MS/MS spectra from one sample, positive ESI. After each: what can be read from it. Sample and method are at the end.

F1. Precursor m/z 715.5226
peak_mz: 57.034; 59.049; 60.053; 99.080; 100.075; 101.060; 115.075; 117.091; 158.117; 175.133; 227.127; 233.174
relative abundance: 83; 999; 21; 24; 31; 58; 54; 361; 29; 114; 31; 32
label: C3H5O+; C3H7O+; -; -; -; C5H9O2+; C6H11O2+; C6H13O2+; -; C9H19O3+; -; -
ID: [M+H]+ of C36H74O13: PPG (12), CC(O)COC(C)COC(C)COC(C)COC(C)COC(C)COC(C)COC(C)COC(C)COC(C)COC(C)COC(C)CO, or an isomer much like it. Class: Organooxygen compounds. Estimated probability 0.90. Eluted at 9.5 min.
Ranked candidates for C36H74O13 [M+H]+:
44% PPG (12), CC(O)COC(C)COC(C)COC(C)COC(C)COC(C)COC(C)COC(C)COC(C)COC(C)COC(C)COC(C)CO
56% not listed

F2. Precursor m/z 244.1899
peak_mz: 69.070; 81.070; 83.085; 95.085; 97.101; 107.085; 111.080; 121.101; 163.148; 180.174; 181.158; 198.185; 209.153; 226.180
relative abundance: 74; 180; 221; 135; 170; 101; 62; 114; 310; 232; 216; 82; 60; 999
label: C5H9+; C6H9+; C6H11+; C7H11+; C7H13+; C8H11+; C7H11O+; C9H13+; C12H19+; C12H22N+; C12H21O+; C12H24NO+; C13H21O2+; C13H24NO2+
ID: C13H26NO3+; most likely C13H25NO3 as [M+H]+. No structure assigned. Class: Fatty Acyls. Estimated probability 0.97. Eluted at 9.5 min.
Ranked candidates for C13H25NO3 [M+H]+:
21% 13-amino-13-oxotridecanoic acid, NC(=O)CCCCCCCCCCCC(=O)O (in silico)
79% not listed

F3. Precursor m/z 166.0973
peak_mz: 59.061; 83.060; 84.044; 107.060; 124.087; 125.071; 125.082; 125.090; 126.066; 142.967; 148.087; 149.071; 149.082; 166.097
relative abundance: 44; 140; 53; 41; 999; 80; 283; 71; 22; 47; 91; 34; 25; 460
label: C2H7N2+; C4H7N2+; C4H6NO+; C6H7N2+; C6H10N3+; C6H9N2O+; -; -; -; -; C8H10N3+; -; -; C8H12N3O+ precursor
ID: C8H12N3O+; most likely C8H11N3O as [M+H]+. No structure assigned. Estimated probability 0.90. Eluted at 9.5 min.
Ranked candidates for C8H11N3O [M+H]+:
9% N-(2,5-dimethylpyrimidin-4-yl)acetamide, CC(=O)Nc1nc(C)ncc1C (in silico)
4% CC(=O)Nc1cnc(C)nc1C (in silico)
4% CC(=O)Nc1nc(C)cnc1C (in silico)
83% not listed

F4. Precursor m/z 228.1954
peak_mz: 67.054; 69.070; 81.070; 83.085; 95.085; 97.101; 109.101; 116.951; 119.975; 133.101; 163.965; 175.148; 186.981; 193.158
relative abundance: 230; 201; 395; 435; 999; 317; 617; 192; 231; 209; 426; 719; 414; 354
label: C5H7+; C5H9+; C6H9+; C6H11+; C7H11+; C7H13+; C8H13+; -; -; C10H13+; -; C13H19+; -; C13H21O+
ID: The ion is C13H26NO2+. Estimated probability 1.00. Eluted at 9.6 min.

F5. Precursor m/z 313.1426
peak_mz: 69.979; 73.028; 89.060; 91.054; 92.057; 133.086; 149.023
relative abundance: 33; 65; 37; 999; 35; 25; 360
label: -; C3H5O2+; -; C7H7+; -; -; C8H5O3+
ID: The ion is C19H21O4+. Class: Benzene and substituted derivatives. Estimated probability 1.00. Eluted at 9.6 min.

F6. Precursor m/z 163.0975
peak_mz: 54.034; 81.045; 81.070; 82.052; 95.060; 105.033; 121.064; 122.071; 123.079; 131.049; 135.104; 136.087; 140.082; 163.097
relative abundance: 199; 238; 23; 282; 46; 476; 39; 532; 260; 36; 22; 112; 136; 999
label: C3H4N+; C4H5N2+; C6H9+; -; C5H7N2+; -; -; C6H8N3+; C6H9N3+•; -; -; C7H10N3+; -; C8H11N4+ precursor
ID: The ion is C8H11N4+. Estimated probability 1.00. Eluted at 9.6 min.

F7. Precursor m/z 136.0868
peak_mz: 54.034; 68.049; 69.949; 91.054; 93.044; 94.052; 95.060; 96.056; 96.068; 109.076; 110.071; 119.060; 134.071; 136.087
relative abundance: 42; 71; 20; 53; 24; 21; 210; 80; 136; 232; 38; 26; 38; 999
label: C3H4N+; C4H6N+; -; -; C5H5N2+; -; C5H7N2+; C4H6N3+; -; C6H9N2+; C5H8N3+; C7H7N2+; -; C7H10N3+ precursor
ID: The ion is C7H10N3+. Estimated probability 1.00. Eluted at 9.7 min.

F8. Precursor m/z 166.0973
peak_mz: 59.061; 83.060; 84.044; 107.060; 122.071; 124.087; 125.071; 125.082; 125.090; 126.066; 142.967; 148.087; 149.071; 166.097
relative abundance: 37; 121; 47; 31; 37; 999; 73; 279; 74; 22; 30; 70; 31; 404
label: -; C4H7N2+; C4H6NO+; -; -; C6H10N3+; C6H9N2O+; -; -; -; -; C8H10N3+; -; C8H12N3O+ precursor
ID: C8H12N3O+; most likely C8H11N3O as [M+H]+. No structure assigned. Estimated probability 0.90. Eluted at 9.7 min.
Ranked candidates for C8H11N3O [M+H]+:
9% N-(2,5-dimethylpyrimidin-4-yl)acetamide, CC(=O)Nc1nc(C)ncc1C (in silico)
4% CC(=O)Nc1cnc(C)nc1C (in silico)
4% CC(=O)Nc1nc(C)cnc1C (in silico)
83% not listed

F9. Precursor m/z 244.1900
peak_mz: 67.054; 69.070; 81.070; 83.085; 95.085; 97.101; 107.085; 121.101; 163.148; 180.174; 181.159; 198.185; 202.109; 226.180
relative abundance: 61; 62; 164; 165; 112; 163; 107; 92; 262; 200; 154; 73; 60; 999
label: C5H7+; C5H9+; C6H9+; C6H11+; C7H11+; C7H13+; C8H11+; C9H13+; C12H19+; C12H22N+; C12H21O+; C12H24NO+; -; C13H24NO2+
ID: C13H26NO3+; most likely C13H25NO3 as [M+H]+. No structure assigned. Class: Fatty Acyls. Estimated probability 0.97. Eluted at 9.7 min.
Ranked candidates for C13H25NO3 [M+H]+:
21% 13-amino-13-oxotridecanoic acid, NC(=O)CCCCCCCCCCCC(=O)O (in silico)
79% not listed

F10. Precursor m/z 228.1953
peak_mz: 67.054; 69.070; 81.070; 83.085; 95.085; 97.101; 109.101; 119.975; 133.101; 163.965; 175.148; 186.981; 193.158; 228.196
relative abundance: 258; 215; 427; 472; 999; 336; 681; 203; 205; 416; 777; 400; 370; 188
label: C5H7+; C5H9+; C6H9+; C6H11+; C7H11+; C7H13+; C8H13+; -; C10H13+; -; C13H19+; -; C13H21O+; C13H26NO2+ precursor
ID: The ion is C13H26NO2+. Class: Fatty Acyls. Estimated probability 1.00. Eluted at 9.7 min.

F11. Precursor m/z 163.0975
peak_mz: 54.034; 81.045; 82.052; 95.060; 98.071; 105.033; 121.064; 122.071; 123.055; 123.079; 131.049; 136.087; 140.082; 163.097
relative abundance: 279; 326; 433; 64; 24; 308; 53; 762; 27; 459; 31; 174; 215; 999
label: C3H4N+; C4H5N2+; -; C5H7N2+; -; -; -; C6H8N3+; -; C6H9N3+•; -; C7H10N3+; -; C8H11N4+ precursor
ID: The ion is C8H11N4+. Estimated probability 1.00. Eluted at 9.8 min.

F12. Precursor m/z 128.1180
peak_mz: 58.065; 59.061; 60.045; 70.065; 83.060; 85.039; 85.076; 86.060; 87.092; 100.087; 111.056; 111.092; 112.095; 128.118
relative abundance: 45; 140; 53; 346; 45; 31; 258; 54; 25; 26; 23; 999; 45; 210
label: C3H8N+; C2H7N2+; -; C4H8N+; C4H7N2+; -; C4H9N2+; -; -; -; -; C6H11N2+; -; C6H14N3+ precursor
ID: The ion is C6H14N3+. Estimated probability 1.00. Eluted at 9.8 min.
Ranked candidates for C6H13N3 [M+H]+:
10% 2-(2-methyl-4,5-dihydroimidazol-1-yl)ethanamine, CC1=NCCN1CCN
90% not listed

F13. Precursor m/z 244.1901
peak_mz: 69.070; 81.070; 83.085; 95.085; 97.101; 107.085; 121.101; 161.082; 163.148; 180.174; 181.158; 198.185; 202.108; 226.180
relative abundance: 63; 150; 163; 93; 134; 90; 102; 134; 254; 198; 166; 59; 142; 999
label: C5H9+; C6H9+; C6H11+; C7H11+; C7H13+; C8H11+; C9H13+; -; C12H19+; C12H22N+; C12H21O+; C12H24NO+; -; C13H24NO2+
ID: C13H26NO3+; most likely C13H25NO3 as [M+H]+. No structure assigned. Class: Fatty Acyls. Estimated probability 0.96. Eluted at 9.9 min.
Ranked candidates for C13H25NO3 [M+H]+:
21% 13-amino-13-oxotridecanoic acid, NC(=O)CCCCCCCCCCCC(=O)O (in silico)
79% not listed

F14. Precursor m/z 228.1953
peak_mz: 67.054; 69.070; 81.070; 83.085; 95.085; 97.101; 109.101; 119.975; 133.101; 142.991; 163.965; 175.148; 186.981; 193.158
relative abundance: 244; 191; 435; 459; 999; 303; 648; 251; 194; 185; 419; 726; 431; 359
label: C5H7+; C5H9+; C6H9+; C6H11+; C7H11+; C7H13+; C8H13+; -; C10H13+; -; -; C13H19+; -; C13H21O+
ID: The ion is C13H26NO2+. Estimated probability 1.00. Eluted at 9.9 min.

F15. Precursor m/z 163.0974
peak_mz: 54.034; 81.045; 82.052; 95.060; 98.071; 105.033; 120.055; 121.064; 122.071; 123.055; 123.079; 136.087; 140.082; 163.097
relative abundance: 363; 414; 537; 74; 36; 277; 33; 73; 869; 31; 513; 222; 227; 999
label: C3H4N+; C4H5N2+; -; C5H7N2+; C4H8N3+; -; -; -; C6H8N3+; -; C6H9N3+•; C7H10N3+; -; C8H11N4+ precursor
ID: The ion is C8H11N4+. Estimated probability 1.00. Eluted at 9.9 min.

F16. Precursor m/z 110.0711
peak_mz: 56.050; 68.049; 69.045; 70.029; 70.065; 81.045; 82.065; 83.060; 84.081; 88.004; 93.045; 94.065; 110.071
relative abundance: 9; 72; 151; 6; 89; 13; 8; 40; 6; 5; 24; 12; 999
label: C3H6N+; C4H6N+; C3H5N2+; -; C4H8N+; C4H5N2+; -; C4H7N2+; -; -; C5H5N2+; -; C5H8N3+ precursor
ID: The ion is C5H8N3+. Estimated probability 1.00. Eluted at 10.0 min.

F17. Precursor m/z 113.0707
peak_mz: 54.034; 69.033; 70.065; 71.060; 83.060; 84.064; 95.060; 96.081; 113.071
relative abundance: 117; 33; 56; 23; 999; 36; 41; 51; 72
label: C3H4N+; -; C4H8N+; -; C4H7N2+; -; C5H7N2+; -; C5H9N2O+ precursor
ID: The ion is C5H9N2O+. Estimated probability 1.00. Eluted at 10.1 min.
Ranked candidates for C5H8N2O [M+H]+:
24% 2H-pyrimidin-1-ylmethanol, OCN1C=CC=NC1
3% N#CCCN1COC1 (in silico)
73% not listed

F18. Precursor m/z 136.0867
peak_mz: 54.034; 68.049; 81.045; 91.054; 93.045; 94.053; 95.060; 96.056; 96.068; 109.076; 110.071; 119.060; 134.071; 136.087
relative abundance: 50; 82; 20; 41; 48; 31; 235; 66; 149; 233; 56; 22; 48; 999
label: C3H4N+; C4H6N+; C4H5N2+; -; C5H5N2+; C5H6N2+•; C5H7N2+; C4H6N3+; -; C6H9N2+; C5H8N3+; C7H7N2+; -; C7H10N3+ precursor
ID: The ion is C7H10N3+. Estimated probability 1.00. Eluted at 10.1 min.

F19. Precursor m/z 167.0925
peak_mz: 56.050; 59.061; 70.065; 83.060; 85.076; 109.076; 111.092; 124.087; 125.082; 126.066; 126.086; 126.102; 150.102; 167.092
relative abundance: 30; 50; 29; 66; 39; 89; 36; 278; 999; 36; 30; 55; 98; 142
label: -; C2H7N2+; -; C4H7N2+; -; C6H9N2+; -; C6H10N3+; C5H9N4+; -; -; -; -; C7H11N4O+ precursor
ID: C7H11N4O+; most likely C7H10N4O as [M+H]+. No structure assigned. Class: Organonitrogen compounds. Estimated probability 0.94. Eluted at 10.1 min.
Ranked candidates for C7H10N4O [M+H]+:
6% CC(=O)Nc1nc(C)nc(C)n1 (in silico)
5% CC(=O)Nc1nnc(C)c(C)n1 (in silico)
4% N-[6-(methylamino)pyrimidin-4-yl]acetamide, CNc1cc(NC(C)=O)ncn1
85% not listed

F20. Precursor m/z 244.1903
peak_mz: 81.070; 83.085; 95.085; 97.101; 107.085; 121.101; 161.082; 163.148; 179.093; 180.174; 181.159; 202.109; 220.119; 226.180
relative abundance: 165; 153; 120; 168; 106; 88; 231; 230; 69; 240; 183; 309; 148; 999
label: C6H9+; C6H11+; C7H11+; C7H13+; C8H11+; C9H13+; -; C12H19+; -; C12H22N+; C12H21O+; -; -; C13H24NO2+
ID: C13H26NO3+; most likely C13H25NO3 as [M+H]+. No structure assigned. Class: Fatty Acyls. Estimated probability 0.94. Eluted at 10.1 min.
Ranked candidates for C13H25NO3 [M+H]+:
21% 13-amino-13-oxotridecanoic acid, NC(=O)CCCCCCCCCCCC(=O)O (in silico)
79% not listed

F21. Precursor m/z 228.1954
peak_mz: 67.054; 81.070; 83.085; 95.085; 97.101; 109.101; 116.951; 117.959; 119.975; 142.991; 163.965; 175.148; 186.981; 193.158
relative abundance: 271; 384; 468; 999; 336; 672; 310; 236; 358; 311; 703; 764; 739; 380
label: C5H7+; C6H9+; C6H11+; C7H11+; C7H13+; C8H13+; -; -; -; -; -; C13H19+; -; C13H21O+
ID: The ion is C13H26NO2+. Estimated probability 0.99. Eluted at 10.1 min.

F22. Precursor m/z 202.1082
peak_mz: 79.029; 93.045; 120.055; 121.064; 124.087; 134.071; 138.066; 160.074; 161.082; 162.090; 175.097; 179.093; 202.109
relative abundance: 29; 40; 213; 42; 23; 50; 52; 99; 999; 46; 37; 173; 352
label: -; -; C6H6N3+; -; -; C7H8N3+; -; -; C8H9N4+; -; -; -; C10H12N5+ precursor
ID: The ion is C10H12N5+. Estimated probability 0.99. Eluted at 10.1 min.

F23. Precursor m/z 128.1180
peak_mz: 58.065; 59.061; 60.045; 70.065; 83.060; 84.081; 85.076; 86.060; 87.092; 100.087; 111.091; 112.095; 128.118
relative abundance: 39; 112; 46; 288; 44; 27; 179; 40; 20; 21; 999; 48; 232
label: -; C2H7N2+; -; C4H8N+; C4H7N2+; -; C4H9N2+; -; -; -; C6H11N2+; -; C6H14N3+ precursor
ID: The ion is C6H14N3+. Estimated probability 1.00. Eluted at 10.2 min.
Ranked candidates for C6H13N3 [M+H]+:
10% 2-(2-methyl-4,5-dihydroimidazol-1-yl)ethanamine, CC1=NCCN1CCN
90% not listed

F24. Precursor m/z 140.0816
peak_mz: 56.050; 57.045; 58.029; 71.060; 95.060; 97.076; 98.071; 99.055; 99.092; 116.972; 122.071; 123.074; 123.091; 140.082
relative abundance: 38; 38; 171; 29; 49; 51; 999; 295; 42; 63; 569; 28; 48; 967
label: -; -; C2H4NO+; -; C5H7N2+; C5H9N2+; C4H8N3+; C4H7N2O+; -; -; C6H8N3+; -; -; C6H10N3O+ precursor
ID: The ion is C6H10N3O+. Estimated probability 0.99. Eluted at 10.2 min.

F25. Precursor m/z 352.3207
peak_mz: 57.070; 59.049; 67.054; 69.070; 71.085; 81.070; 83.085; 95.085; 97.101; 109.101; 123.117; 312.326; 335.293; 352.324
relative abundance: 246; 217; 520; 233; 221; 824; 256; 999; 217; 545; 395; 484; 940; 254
label: C4H9+; C3H7O+; C5H7+; C5H9+; C5H11+; C6H9+; C6H11+; C7H11+; C7H13+; C8H13+; C9H15+; -; C22H39O2+; C22H42NO2+ precursor
ID: The ion is C22H42NO2+. Estimated probability 1.00. Eluted at 10.2 min.

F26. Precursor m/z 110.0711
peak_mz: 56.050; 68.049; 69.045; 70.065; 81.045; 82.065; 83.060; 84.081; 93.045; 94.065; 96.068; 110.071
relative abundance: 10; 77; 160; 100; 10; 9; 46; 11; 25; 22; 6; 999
label: C3H6N+; C4H6N+; C3H5N2+; C4H8N+; C4H5N2+; -; C4H7N2+; -; C5H5N2+; -; -; C5H8N3+ precursor
ID: The ion is C5H8N3+. Estimated probability 1.00. Eluted at 10.2 min.

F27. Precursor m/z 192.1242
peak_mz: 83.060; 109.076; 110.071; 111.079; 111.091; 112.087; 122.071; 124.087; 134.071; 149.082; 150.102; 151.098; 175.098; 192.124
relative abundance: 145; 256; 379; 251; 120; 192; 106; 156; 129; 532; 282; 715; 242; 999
label: C4H7N2+; C6H9N2+; C5H8N3+; -; C6H11N2+; C5H10N3+; C6H8N3+; C6H10N3+; C7H8N3+; C7H9N4+; C8H12N3+; C7H11N4+; C9H11N4+; C9H14N5+ precursor
ID: The ion is C9H14N5+. Estimated probability 0.96. Eluted at 10.2 min.

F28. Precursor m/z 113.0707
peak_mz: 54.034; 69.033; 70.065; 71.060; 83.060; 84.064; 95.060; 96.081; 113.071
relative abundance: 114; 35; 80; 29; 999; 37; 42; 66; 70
label: C3H4N+; -; C4H8N+; -; C4H7N2+; -; C5H7N2+; -; C5H9N2O+ precursor
ID: The ion is C5H9N2O+. Estimated probability 1.00. Eluted at 10.2 min.

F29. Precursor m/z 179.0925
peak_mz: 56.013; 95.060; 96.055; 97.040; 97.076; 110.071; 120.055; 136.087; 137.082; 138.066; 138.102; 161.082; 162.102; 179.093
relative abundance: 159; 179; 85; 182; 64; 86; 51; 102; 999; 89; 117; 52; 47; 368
label: C2H2NO+; C5H7N2+; C4H6N3+; C4H5N2O+; C5H9N2+; C5H8N3+; C6H6N3+; C7H10N3+; C6H9N4+; C6H8N3O+; -; C8H9N4+; -; C8H11N4O+ precursor
ID: The ion is C8H11N4O+. Estimated probability 0.97. Eluted at 10.3 min.

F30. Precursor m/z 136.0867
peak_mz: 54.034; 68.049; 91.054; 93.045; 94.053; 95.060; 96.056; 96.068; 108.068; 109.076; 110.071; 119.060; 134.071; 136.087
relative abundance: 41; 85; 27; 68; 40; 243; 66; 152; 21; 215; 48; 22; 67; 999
label: C3H4N+; C4H6N+; -; C5H5N2+; C5H6N2+•; C5H7N2+; C4H6N3+; -; -; C6H9N2+; C5H8N3+; C7H7N2+; -; C7H10N3+ precursor
ID: The ion is C7H10N3+. Estimated probability 0.94. Eluted at 10.3 min.

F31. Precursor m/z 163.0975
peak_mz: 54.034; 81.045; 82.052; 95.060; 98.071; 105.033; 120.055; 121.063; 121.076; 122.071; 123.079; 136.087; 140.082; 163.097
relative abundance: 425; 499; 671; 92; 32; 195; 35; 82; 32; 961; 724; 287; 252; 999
label: C3H4N+; C4H5N2+; -; C5H7N2+; -; -; -; -; -; C6H8N3+; C6H9N3+•; C7H10N3+; -; C8H11N4+ precursor
ID: The ion is C8H11N4+. Estimated probability 1.00. Eluted at 10.3 min.

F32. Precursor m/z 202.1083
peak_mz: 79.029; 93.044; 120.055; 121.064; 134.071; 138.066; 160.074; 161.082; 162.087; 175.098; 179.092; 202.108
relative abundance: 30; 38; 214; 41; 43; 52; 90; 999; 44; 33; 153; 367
label: -; -; C6H6N3+; -; C7H8N3+; -; -; C8H9N4+; -; -; -; C10H12N5+ precursor
ID: The ion is C10H12N5+. Estimated probability 0.99. Eluted at 10.3 min.

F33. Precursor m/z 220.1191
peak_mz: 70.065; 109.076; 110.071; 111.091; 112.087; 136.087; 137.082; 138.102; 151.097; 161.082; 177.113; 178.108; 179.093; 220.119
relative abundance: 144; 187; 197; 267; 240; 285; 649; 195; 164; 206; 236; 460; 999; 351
label: C4H8N+; C6H9N2+; C5H8N3+; C6H11N2+; C5H10N3+; C7H10N3+; C6H9N4+; C7H12N3+; C7H11N4+; C8H9N4+; -; C8H12N5+; C8H11N4O+; C10H14N5O+ precursor
ID: Ion formula probably C10H14N5O+. Estimated probability 0.69. Eluted at 10.3 min.

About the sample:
Source given for the study: built environment
MS platform: Q Exactive
Material: linoleum surface swab
Setting: research building
Extract: 50% ethanol
Method: C18 positive ESI Q Exactive Plus
Surface location: floor_Lab
Data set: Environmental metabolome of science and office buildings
Tags: built environment
